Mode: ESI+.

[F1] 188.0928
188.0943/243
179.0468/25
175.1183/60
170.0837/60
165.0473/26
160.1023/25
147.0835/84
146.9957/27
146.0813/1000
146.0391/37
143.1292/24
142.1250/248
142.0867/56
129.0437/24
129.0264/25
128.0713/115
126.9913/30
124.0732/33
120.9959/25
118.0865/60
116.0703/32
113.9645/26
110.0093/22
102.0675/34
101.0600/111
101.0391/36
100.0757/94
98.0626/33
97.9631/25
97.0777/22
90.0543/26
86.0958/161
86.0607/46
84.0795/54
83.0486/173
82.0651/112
Composition C8H14NO4+; not identified further. Confidence 1.00. Retention 0.6 min.
Peaks:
82.0651: C5H8N+
83.0486: C5H7O+
86.0607: C4H8NO+
86.0958: C5H12N+
100.0757: C5H10NO+ loss of C3H4O3
101.0600: C5H9O2+ loss of C3H5NO2
118.0865: C5H12NO2+ loss of C3H2O2
128.0713: C6H10NO2+ loss of C2H4O2
142.0867: C7H12NO2+ loss of CH2O2
146.0813: C6H12NO3+ loss of C2H2O
188.0943: C8H14NO4+ precursor

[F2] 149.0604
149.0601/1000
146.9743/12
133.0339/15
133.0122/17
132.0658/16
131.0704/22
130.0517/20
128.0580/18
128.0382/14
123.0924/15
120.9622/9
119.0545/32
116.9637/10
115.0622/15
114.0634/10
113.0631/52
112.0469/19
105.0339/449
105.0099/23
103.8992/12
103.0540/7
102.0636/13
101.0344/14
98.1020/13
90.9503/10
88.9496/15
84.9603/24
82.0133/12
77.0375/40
Composition C9H9O2+; not identified further. May be an in-source fragment. Confidence 0.99. Retention 0.6 min.
Peaks:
105.0339: C7H5O+ loss of C2H4O
149.0601: C9H9O2+ precursor

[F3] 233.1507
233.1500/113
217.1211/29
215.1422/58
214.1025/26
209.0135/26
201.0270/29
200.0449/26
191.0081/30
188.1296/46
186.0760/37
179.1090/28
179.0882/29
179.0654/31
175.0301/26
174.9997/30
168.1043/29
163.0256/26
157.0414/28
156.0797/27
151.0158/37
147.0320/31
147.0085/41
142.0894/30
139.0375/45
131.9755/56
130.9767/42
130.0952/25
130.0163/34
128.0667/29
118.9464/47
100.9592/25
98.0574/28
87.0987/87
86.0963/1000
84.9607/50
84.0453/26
Composition C10H21N2O4+; not identified further. Class: Carboxylic acids and derivatives. Confidence 0.93. Retention 0.6 min.
Peaks:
86.0963: C5H12N+
188.1296: C9H18NO3+ loss of CH3NO
233.1500: C10H21N2O4+ precursor

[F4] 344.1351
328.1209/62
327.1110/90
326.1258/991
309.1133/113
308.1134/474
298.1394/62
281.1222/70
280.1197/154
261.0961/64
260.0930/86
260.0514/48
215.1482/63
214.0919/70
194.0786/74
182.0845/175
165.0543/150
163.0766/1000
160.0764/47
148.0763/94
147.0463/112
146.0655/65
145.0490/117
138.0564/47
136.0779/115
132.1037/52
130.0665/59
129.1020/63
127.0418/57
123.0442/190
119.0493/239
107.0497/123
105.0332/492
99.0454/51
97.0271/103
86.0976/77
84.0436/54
Composition C15H22NO8+; not identified further. Class: Carboxylic acids and derivatives. Confidence 1.00. Retention 0.6 min.
Peaks:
86.0976: C5H12N+
105.0332: C7H5O+
107.0497: C7H7O+
119.0493: C8H7O+
123.0442: C7H7O2+
130.0665: C9H8N+
145.0490: C6H9O4+
148.0763: C9H10NO+
160.0764: C10H10NO+
163.0766: C10H11O2+
165.0543: C9H9O3+
214.0919: C6H16NO7+
260.0930: C14H14NO4+ loss of CH8O4
280.1197: C14H18NO5+ loss of CH2O2 + H2O
308.1134: C15H18NO6+ loss of 2 H2O
326.1258: C15H20NO7+ loss of H2O

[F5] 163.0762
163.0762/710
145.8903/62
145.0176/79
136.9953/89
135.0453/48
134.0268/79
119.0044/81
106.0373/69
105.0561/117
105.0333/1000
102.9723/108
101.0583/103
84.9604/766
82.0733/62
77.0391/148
Composition C10H11O2+; not identified further. May be an in-source fragment. Confidence 0.99. Retention 0.9 min.
Peaks:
77.0391: C6H5+ loss of C4H6O2
105.0333: C7H5O+ loss of C3H6O
135.0453: C8H7O2+ loss of C2H4
163.0762: C10H11O2+ precursor

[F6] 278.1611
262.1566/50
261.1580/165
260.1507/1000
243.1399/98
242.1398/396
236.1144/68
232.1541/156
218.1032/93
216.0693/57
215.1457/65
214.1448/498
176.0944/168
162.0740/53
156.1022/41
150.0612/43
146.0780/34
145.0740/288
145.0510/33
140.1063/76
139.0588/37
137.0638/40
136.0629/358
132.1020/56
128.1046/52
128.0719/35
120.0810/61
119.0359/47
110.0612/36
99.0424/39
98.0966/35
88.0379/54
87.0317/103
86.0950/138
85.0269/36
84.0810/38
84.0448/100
Ion C12H24NO6+, likely [M+H]+ of C12H23NO6; structure open. Confidence 0.94. Retention 1.1 min.
Peaks:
84.0448: C4H6NO+
120.0810: C8H10N+
132.1020: C6H14NO2+
156.1022: C8H14NO2+
214.1448: C11H20NO3+ loss of CH2O2 + H2O
218.1032: C9H16NO5+ loss of C3H8O
232.1541: C11H22NO4+ loss of CH2O2
236.1144: C9H18NO6+ loss of C3H6
242.1398: C12H20NO4+ loss of 2 H2O
260.1507: C12H22NO5+ loss of H2O

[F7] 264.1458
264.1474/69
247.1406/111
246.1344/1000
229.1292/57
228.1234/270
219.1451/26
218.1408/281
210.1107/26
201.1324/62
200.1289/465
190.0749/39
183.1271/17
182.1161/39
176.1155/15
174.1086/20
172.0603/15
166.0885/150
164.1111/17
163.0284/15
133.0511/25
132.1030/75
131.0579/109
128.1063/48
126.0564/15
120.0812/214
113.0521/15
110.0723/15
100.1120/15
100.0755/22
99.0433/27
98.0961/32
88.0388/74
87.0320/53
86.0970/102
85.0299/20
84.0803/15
Ion C11H22NO6+, likely [M+H]+ of C11H21NO6; structure open. Class: Carboxylic acids and derivatives. Confidence 0.96. Retention 1.1 min.
Peaks:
86.0970: C5H12N+
88.0388: C3H6NO2+
120.0812: C8H10N+
132.1030: C6H14NO2+
200.1289: C10H18NO3+ loss of CH2O2 + H2O
228.1234: C11H18NO4+ loss of 2 H2O
246.1344: C11H20NO5+ loss of H2O
264.1474: C11H22NO6+ precursor
Candidates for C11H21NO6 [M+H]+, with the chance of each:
0.19 CC(C)CC(NCC(=O)C(O)C(O)CO)C(=O)O
0.11 CC(C)CC(NCC1(O)OCC(O)C1O)C(=O)O (in silico)
0.04 CCC(C)C(NCC(=O)C(O)C(O)CO)C(=O)O
0.66 none of these

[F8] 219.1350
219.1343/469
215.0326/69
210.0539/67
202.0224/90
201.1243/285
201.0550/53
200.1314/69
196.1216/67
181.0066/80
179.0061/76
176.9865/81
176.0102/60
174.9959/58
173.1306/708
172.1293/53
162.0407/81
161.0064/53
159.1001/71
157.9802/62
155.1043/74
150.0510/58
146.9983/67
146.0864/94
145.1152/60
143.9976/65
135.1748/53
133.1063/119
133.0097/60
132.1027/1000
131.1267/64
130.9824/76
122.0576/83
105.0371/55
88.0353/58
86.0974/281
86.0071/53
Ion C9H19N2O4+, likely [M+H]+ of C9H18N2O4; structure open. Class: Carboxylic acids and derivatives. Confidence 0.91. Retention 1.2 min.
Peaks:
86.0974: C5H12N+
132.1027: C6H14NO2+ loss of C3H5NO2
201.1243: C9H17N2O3+ loss of H2O
219.1343: C9H19N2O4+ precursor
Candidates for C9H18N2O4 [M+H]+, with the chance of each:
0.15 Serylleucine, CC(C)CC(NC(=O)C(N)CO)C(=O)O
0.07 CC(C)CC(NC(=O)C(O)CN)C(=O)O
0.78 none of these

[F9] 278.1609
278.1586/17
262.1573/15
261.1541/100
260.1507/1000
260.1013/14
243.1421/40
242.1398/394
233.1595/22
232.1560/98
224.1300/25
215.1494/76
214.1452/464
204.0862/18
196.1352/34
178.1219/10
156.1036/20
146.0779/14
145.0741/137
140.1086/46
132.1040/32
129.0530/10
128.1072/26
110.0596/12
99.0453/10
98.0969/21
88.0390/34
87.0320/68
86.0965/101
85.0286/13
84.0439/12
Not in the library, but it fragments like a known compound (CC(C)CC(NC(C=O)C(O)C(O)C(O)CO)C(=O)O) offset by -15.9949 = -O. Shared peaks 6, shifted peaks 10. Likely C12H23NO6, observed as [M+H]+. The link is tentative. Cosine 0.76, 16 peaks. Retention 1.3 min.
Peaks:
84.0439: C4H6NO+
85.0286: C4H5O2+
86.0965: C5H12N+
99.0453: C5H7O2+
128.1072: C7H14NO+
204.0862: C8H14NO5+ loss of C4H10O
214.1452: C11H20NO3+ loss of CH2O2 + H2O
232.1560: C11H22NO4+ loss of CH2O2
242.1398: C12H20NO4+ loss of 2 H2O
260.1507: C12H22NO5+ loss of H2O
278.1586: C12H24NO6+ precursor

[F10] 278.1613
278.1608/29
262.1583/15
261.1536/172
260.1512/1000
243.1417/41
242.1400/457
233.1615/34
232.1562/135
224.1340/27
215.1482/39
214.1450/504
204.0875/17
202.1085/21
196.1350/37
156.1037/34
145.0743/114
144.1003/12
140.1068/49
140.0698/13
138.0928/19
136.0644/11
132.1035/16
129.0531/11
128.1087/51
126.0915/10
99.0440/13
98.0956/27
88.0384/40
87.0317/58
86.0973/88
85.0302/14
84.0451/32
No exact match. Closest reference: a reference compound, CC(C)CC(NC(C=O)C(O)C(O)C(O)CO)C(=O)O ([M+H]+ 294.1547), shifted by -15.9949 (-O). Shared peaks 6, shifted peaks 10. That gives C12H23NO6 ([M+H]+). The link is tentative. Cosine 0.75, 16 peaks. Retention 1.4 min.
Peaks:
84.0451: C4H6NO+
86.0973: C5H12N+
99.0440: C5H7O2+
140.1068: C8H14NO+
204.0875: C8H14NO5+ loss of C4H10O
214.1450: C11H20NO3+ loss of CH2O2 + H2O
242.1400: C12H20NO4+ loss of 2 H2O
260.1512: C12H22NO5+ loss of H2O
278.1608: C12H24NO6+ precursor

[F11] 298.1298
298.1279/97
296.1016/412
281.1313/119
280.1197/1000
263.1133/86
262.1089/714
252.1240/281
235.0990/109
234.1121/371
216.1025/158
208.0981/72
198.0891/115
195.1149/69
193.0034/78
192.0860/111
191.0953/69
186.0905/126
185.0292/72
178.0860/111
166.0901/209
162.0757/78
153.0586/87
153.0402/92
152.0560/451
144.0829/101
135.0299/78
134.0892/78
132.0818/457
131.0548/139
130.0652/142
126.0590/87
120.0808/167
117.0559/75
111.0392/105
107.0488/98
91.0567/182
Ion C14H20NO6+, likely [M+H]+ of C14H19NO6; structure open. Class: Carboxylic acids and derivatives. Confidence 0.94. Retention 1.4 min.
Peaks:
107.0488: C7H7O+
117.0559: C5H9O3+
120.0808: C8H10N+
130.0652: C9H8N+
132.0818: C9H10N+
135.0299: C4H7O5+
152.0560: C4H10NO5+
153.0402: C4H9O6+
162.0757: C6H12NO4+
178.0860: C10H12NO2+
198.0891: C10H14O4+•
208.0981: C11H14NO3+ loss of C3H6O3
216.1025: C13H14NO2+ loss of CH6O4
234.1121: C13H16NO3+ loss of CH2O2 + H2O
252.1240: C13H18NO4+ loss of CH2O2
262.1089: C14H16NO4+ loss of 2 H2O
280.1197: C14H18NO5+ loss of H2O
298.1279: C14H20NO6+ precursor
Candidates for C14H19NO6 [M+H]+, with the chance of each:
0.22 O=C(O)C(Cc1ccccc1)NCC1(O)OCC(O)C1O
0.10 O=C(O)C(Cc1ccccc1)NCC(=O)C(O)C(O)CO
0.68 none of these

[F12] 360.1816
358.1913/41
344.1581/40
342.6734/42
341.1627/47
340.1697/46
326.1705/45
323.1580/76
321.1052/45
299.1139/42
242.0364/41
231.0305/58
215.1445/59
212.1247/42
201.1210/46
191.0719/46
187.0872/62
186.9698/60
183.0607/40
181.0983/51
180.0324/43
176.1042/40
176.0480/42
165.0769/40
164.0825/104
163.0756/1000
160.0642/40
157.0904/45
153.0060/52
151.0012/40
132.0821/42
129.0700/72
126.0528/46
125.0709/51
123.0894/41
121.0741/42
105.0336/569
Composition C20H26NO5+; not identified further. Confidence 0.97. Retention 1.4 min.
Peaks:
105.0336: C7H5O+
129.0700: C10H9+
132.0821: C9H10N+
163.0756: C10H11O2+
215.1445: C15H19O+
231.0305: C12H7O5+

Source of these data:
Organism: Homo sapiens
Instrument: maXis
Recent antibiotic use: <1 month
Material: stool
Extract: ethanol extraction
Title: CMI - UVA Fecal Metabolomics 10.11.2018
Keywords: CMI, GNPS, Fecal, Metabolomics
